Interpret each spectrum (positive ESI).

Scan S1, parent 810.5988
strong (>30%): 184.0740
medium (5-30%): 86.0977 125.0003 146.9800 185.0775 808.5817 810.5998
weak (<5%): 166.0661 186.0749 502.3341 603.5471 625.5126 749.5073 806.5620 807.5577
C46H85NO8P+; most likely C46H84NO8P as [M+H]+. No structure assigned. Likely class: Glycerophospholipids. Retention 681 s.
Peak assignments: 810.5998 C46H85NO8P+ precursor; 184.0740 C5H15NO4P+; 125.0003 C2H6O4P+; 86.0977 C5H12N+

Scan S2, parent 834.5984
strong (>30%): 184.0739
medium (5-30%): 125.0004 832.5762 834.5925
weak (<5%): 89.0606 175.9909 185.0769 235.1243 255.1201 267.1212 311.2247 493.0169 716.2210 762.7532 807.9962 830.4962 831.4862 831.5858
PC 40:6, C48H84NO8P, [M+H]+; phosphatidylcholine by its class-specific fragments. Sum composition; the individual chains are not resolved. Retention 686 s.
Peak assignments: 184.0739 C5H15NO4P+; 125.0004 C2H6O4P+

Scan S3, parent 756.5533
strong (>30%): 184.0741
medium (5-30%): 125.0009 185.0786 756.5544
Fragments are those of a phosphatidylcholine. Mass fits PC 34:3, C42H78NO8P, as [M+H]+. Only the total of carbons and double bonds is known. Retention 692 s.
Peak assignments: 756.5544 C42H79NO8P+ precursor; 184.0741 C5H15NO4P+; 125.0009 C2H6O4P+

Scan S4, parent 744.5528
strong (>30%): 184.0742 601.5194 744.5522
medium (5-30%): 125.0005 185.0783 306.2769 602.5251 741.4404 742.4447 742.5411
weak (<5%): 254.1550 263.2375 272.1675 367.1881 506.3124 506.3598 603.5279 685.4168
The ion is C41H79NO8P+. Likely class: Glycerophospholipids. Retention 702 s.
Peak assignments: 744.5522 C41H79NO8P+ precursor; 601.5194 C39H69O4+; 263.2375 C18H31O+; 184.0742 C5H15NO4P+; 125.0005 C2H6O4P+

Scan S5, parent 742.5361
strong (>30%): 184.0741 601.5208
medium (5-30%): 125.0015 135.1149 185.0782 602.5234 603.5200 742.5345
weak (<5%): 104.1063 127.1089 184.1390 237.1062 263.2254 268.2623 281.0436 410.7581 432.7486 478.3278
The ion is C41H77NO8P+. Likely class: Glycerophospholipids. Retention 703 s.
Peak assignments: 742.5345 C41H77NO8P+ precursor; 601.5208 C39H69O4+; 184.0741 C5H15NO4P+; 125.0015 C2H6O4P+

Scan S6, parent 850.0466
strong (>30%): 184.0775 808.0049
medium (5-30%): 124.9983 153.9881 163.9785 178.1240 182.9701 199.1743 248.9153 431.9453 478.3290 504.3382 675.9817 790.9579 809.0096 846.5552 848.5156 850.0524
Unknown. Retention 709 s.

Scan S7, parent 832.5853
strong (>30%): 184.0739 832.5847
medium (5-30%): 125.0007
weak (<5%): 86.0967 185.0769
phosphatidylcholine; PC 40:7; C48H82NO8P; [M+H]+. Retention 716 s.
Peak assignments: 832.5847 C48H83NO8P+ precursor; 184.0739 C5H15NO4P+; 125.0007 C2H6O4P+

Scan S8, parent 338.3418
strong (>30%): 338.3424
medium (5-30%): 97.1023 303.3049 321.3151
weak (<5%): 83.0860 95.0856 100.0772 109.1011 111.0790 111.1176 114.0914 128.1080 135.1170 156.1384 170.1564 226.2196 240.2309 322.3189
C22H44NO+; most likely C22H43NO as [M+H]+. No structure assigned. Likely class: Fatty Acyls. Retention 722 s.
Peak assignments: 338.3424 C22H44NO+ precursor; 321.3151 C22H41O+ loss of NH3; 303.3049 C22H39+ loss of H2O + NH3; 156.1384 C9H18NO+; 135.1170 C10H15+; 128.1080 C7H14NO+; 114.0914 C6H12NO+; 111.1176 C8H15+; 109.1011 C8H13+; 100.0772 C5H10NO+; 97.1023 C7H13+; 95.0856 C7H11+; 83.0860 C6H11+

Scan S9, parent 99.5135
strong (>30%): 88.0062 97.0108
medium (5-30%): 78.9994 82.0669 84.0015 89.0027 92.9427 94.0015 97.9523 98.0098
No annotation. Retention 723 s.

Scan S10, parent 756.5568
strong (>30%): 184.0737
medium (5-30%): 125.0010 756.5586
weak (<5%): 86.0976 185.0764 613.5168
Level 3: PC 34:3 | C42H78NO8P | [M+H]+. Retention 726 s.
Peak assignments: 756.5586 C42H79NO8P+ precursor; 184.0737 C5H15NO4P+; 125.0010 C2H6O4P+

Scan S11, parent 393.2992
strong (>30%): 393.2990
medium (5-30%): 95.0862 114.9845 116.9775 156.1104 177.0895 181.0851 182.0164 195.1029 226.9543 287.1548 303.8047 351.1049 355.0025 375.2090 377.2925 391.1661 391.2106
No annotation. Retention 734 s.

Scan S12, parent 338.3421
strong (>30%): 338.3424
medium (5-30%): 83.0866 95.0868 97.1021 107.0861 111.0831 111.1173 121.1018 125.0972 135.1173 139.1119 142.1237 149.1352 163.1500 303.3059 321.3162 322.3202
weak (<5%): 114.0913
C22H44NO+; most likely C22H43NO as [M+H]+. No structure assigned. Likely class: Fatty Acyls. Retention 758 s.
Peak assignments: 338.3424 C22H44NO+ precursor; 321.3162 C22H41O+ loss of NH3; 303.3059 C22H39+ loss of H2O + NH3; 142.1237 C8H16NO+; 139.1119 C9H15O+; 135.1173 C10H15+; 125.0972 C8H13O+; 121.1018 C9H13+; 114.0913 C6H12NO+; 111.1173 C8H15+; 107.0861 C8H11+; 97.1021 C7H13+; 95.0868 C7H11+; 83.0866 C6H11+

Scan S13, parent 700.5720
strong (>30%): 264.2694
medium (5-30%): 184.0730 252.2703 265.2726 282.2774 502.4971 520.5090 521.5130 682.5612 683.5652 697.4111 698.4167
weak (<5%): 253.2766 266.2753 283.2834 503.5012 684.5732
Fragments are those of a hexosylceramide. Mass fits HexCer 18:1;O2/16:0, C40H77NO8, as [M+H]+. Double-bond positions are not determined. Retention 764 s.
Peak assignments: 682.5612 C40H76NO7+ loss of H2O; 520.5090 C34H66NO2+; 264.2694 C18H34N+; 252.2703 C17H34N+

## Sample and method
Species: Mus musculus
Acquired on: maXis 4G
Preparation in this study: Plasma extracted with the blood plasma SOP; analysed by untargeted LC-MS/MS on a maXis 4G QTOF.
This injection: group: germ-free mouse
Project: Nobel twin study blood plasma
Tags: blood, serum, twins, NAFLD, Cirrhosis
